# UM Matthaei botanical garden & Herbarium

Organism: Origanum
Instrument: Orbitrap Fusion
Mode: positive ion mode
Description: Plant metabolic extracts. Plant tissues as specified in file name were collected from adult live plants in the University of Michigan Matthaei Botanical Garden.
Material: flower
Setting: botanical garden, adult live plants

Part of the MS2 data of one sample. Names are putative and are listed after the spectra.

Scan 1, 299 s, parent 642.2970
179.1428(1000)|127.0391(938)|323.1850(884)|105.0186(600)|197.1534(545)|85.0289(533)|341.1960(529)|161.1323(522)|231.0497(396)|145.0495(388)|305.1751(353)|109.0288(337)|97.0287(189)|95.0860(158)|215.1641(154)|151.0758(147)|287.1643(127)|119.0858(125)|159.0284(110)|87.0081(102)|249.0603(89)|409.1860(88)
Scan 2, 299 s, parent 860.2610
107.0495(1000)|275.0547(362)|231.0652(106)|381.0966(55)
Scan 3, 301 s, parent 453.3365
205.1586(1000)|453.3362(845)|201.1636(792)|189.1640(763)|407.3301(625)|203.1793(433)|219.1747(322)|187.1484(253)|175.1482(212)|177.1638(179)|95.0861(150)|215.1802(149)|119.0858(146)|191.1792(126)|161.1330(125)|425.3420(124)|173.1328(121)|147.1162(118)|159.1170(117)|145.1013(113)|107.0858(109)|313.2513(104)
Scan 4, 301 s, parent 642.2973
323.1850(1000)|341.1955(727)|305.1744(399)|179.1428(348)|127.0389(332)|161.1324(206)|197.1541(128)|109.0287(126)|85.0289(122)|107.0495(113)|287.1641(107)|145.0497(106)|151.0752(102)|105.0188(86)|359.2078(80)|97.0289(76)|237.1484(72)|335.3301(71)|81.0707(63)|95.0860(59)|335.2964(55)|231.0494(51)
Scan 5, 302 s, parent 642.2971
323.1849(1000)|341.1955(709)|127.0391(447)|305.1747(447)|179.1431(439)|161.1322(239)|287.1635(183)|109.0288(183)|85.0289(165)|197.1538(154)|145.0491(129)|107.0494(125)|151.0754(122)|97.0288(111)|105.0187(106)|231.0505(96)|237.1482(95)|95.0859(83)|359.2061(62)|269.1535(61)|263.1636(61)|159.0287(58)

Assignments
1 (642.2970): C27H48NO16+; most likely C27H44O16 as [M+NH4]+. No structure assigned.
Annotated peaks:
341.1960 C18H29O6+
323.1850 C18H27O5+
305.1751 C18H25O4+
287.1643 C18H23O3+
249.0603 C9H13O8+
231.0497 C9H11O7+
215.1641 C12H23O3+
197.1534 C12H21O2+
179.1428 C12H19O+
161.1323 C12H17+
159.0284 C6H7O5+
151.0758 C9H11O2+
145.0495 C6H9O4+
127.0391 C6H7O3+
119.0858 C9H11+
109.0288 C6H5O2+
105.0186 C3H5O4+
97.0287 C5H5O2+
95.0860 C7H11+
87.0081 C3H3O3+
85.0289 C4H5O2+
2 (860.2610): Unassigned.
3 (453.3365): Ion formula C30H45O3+; adduct and structure open. Likely class: Prenol lipids.
Annotated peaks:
453.3362 C30H45O3+ (precursor)
425.3420 C29H45O2+
407.3301 C29H43O+
313.2513 C22H33O+
219.1747 C15H23O+
215.1802 C16H23+
205.1586 C14H21O+
203.1793 C15H23+
201.1636 C15H21+
191.1792 C14H23+
189.1640 C14H21+
187.1484 C14H19+
177.1638 C13H21+
175.1482 C13H19+
173.1328 C13H17+
161.1330 C12H17+
159.1170 C12H15+
147.1162 C11H15+
145.1013 C11H13+
119.0858 C9H11+
107.0858 C8H11+
95.0861 C7H11+
4 (642.2973): Ion formula C27H48NO16+; adduct and structure open.
Annotated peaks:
359.2078 C18H31O7+
341.1955 C18H29O6+
335.3301 C23H43O+
335.2964 C22H39O2+
323.1850 C18H27O5+
305.1744 C18H25O4+
287.1641 C18H23O3+
237.1484 C14H21O3+
231.0494 C9H11O7+
197.1541 C12H21O2+
179.1428 C12H19O+
161.1324 C12H17+
151.0752 C9H11O2+
145.0497 C6H9O4+
127.0389 C6H7O3+
109.0287 C6H5O2+
107.0495 C7H7O+
105.0188 C3H5O4+
97.0289 C5H5O2+
95.0860 C7H11+
85.0289 C4H5O2+
81.0707 C6H9+
5 (642.2971): C27H48NO16+; most likely C27H44O16 as [M+NH4]+. No structure assigned.
Annotated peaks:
359.2061 C18H31O7+
341.1955 C18H29O6+
323.1849 C18H27O5+
305.1747 C18H25O4+
287.1635 C18H23O3+
269.1535 C18H21O2+
263.1636 C16H23O3+
237.1482 C14H21O3+
231.0505 C9H11O7+
197.1538 C12H21O2+
179.1431 C12H19O+
161.1322 C12H17+
159.0287 C6H7O5+
151.0754 C9H11O2+
145.0491 C6H9O4+
127.0391 C6H7O3+
109.0288 C6H5O2+
107.0494 C7H7O+
105.0187 C3H5O4+
97.0288 C5H5O2+
95.0859 C7H11+
85.0289 C4H5O2+
